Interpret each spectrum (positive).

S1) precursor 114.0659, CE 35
[54.956, 14];[57.044, 68] "C2H5N2+ (C2H3NO lost)";[68.964, 15];[69.070, 16];[86.071, 35] "C3H8N3+ (CO lost)";[104.101, 15];[114.066, 100] "C4H8N3O+ precursor"
Result: Likely formula C4H7N3O ([M+H]+, ion C4H8N3O+). Elutes at 5.3 min.
Chance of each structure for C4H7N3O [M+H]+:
- 5-imino-1-methylimidazolidin-2-one, CN1C(=N)CNC1=O 0.04
- 2-amino-1-methyl-4H-imidazol-5-one, CN1C(=O)CN=C1N 0.04
- 2-methyliminoimidazolidin-4-one, CN=C1NCC(=O)N1 0.03
- other 0.89

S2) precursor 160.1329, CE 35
[55.054, 90] "C4H7+";[59.049, 18] "C3H7O+";[60.080, 74] "C3H10N+";[75.026, 3];[79.919, 4];[83.049, 11] "C5H7O+ (C3H11NO lost)";[84.943, 4];[101.059, 69] "C5H9O2+ (C3H9N lost)";[127.994, 3];[136.867, 3];[160.133, 100] "C8H18NO2+ precursor"
Result: Ion formula C8H18NO2+; adduct and structure open. Elutes at 5.3 min.

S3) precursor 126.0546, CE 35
[53.038, 8] "C4H5+ (C2H3NO2 lost)";[53.040, 2];[54.034, 3] "C3H4N+ (C3H4O2 lost)";[55.018, 2] "C3H3O+ (C3H5NO lost)";[55.054, 2] "C4H7+ (C2HNO2 lost)";[56.049, 6] "C3H6N+ (C3H2O2 lost)";[56.051, 1];[57.033, 1] "C3H5O+ (C3H3NO lost)";[60.918, 1];[68.997, 2] "C3HO2+ (C3H7N lost)";[70.065, 4] "C4H8N+ (C2O2 lost)";[71.012, 7] "C3H3O2+ (C3H5N lost)";[78.066, 1];[80.049, 3] "C5H6N+ (CH2O2 lost)";[81.033, 8] "C5H5O+ (CH3NO lost)";[84.960, 1];[98.060, 3] "C5H8NO+ (CO lost)";[108.044, 4] "C6H6NO+ (H2O lost)";[109.028, 1] "C6H5O2+ (NH3 lost)";[119.921, 1];[126.055, 100] "C6H8NO2+ precursor"
Result: Likely formula C6H7NO2 ([M+H]+, ion C6H8NO2+). Elutes at 5.3 min.
Chance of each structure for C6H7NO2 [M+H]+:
- 2-methyl-4H-1,4-oxazepin-5-one, CC1=CNC(=O)C=CO1 0.06
- Cc1occc(=O)c1N (in silico) 0.04
- Cc1c(N)occc1=O (in silico) 0.03
- other 0.87

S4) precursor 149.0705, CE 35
[65.038, 7] "C5H5+ (C3H4N2O lost)";[71.073, 3];[72.960, 3];[95.049, 5] "C6H7O+ (C2H2N2 lost)";[104.049, 12] "C7H6N+ (CH3NO lost)";[108.044, 4] "C6H6NO+ (C2H3N lost)";[121.028, 4];[126.055, 5];[129.941, 3];[132.044, 49] "C8H6NO+ (NH3 lost)";[149.070, 100] "C8H9N2O+ precursor"
Result: Ion formula C8H9N2O+; adduct and structure open. Elutes at 5.3 min.

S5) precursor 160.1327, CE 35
[55.054, 87] "C4H7+";[59.049, 21] "C3H7O+";[60.080, 52] "C3H10N+";[83.049, 10] "C5H7O+ (C3H11NO lost)";[101.059, 83] "C5H9O2+ (C3H9N lost)";[160.133, 100] "C8H18NO2+ precursor"
Result: Ion formula C8H18NO2+; adduct and structure open. Elutes at 5.3 min.

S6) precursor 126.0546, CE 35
[53.038, 8] "C4H5+ (C2H3NO2 lost)";[54.034, 4] "C3H4N+ (C3H4O2 lost)";[55.054, 3] "C4H7+ (C2HNO2 lost)";[56.049, 8] "C3H6N+ (C3H2O2 lost)";[56.051, 1];[57.033, 3] "C3H5O+ (C3H3NO lost)";[70.065, 3] "C4H8N+ (C2O2 lost)";[71.012, 7] "C3H3O2+ (C3H5N lost)";[80.049, 5] "C5H6N+ (CH2O2 lost)";[81.033, 7] "C5H5O+ (CH3NO lost)";[84.959, 2];[98.060, 2] "C5H8NO+ (CO lost)";[106.970, 1];[108.044, 4] "C6H6NO+ (H2O lost)";[126.055, 100] "C6H8NO2+ precursor"
Result: Likely formula C6H7NO2 ([M+H]+, ion C6H8NO2+). Elutes at 5.4 min.
Chance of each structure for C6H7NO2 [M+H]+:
- 2-methyl-4H-1,4-oxazepin-5-one, CC1=CNC(=O)C=CO1 0.06
- Cc1occc(=O)c1N (in silico) 0.04
- Cc1c(N)occc1=O (in silico) 0.03
- other 0.87

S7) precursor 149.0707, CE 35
[65.038, 6] "C5H5+ (C3H4N2O lost)";[71.073, 6];[80.918, 4];[88.075, 5];[95.049, 5] "C6H7O+ (C2H2N2 lost)";[100.095, 4];[104.049, 15] "C7H6N+ (CH3NO lost)";[107.075, 4];[108.044, 9] "C6H6NO+ (C2H3N lost)";[112.892, 4];[121.028, 7];[126.054, 8];[132.044, 54] "C8H6NO+ (NH3 lost)";[149.070, 100] "C8H9N2O+ precursor"
Result: Likely formula C8H8N2O ([M+H]+, ion C8H9N2O+). Elutes at 5.4 min.

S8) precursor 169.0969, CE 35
[52.927, 19];[83.060, 71] "C4H7N2+ (C4H6O2 lost)";[83.970, 19];[123.091, 56] "C7H11N2+ (CH2O2 lost)";[151.086, 100] "C8H11N2O+ (H2O lost)";[159.060, 22];[169.097, 50] "C8H13N2O2+ precursor"
Result: Likely formula C8H12N2O2 ([M+H]+, ion C8H13N2O2+). Elutes at 5.4 min.

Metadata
Sample origin: Homo sapiens
Instrument: Obitrap ID-X Tribrid
Sample metadata: decomposition stage: Skeletonised; time: 219 days post-mortem; material: tibial bone; method: HILIC, positive ESI, metabolomics; clinical group: deceased body donor
Dataset: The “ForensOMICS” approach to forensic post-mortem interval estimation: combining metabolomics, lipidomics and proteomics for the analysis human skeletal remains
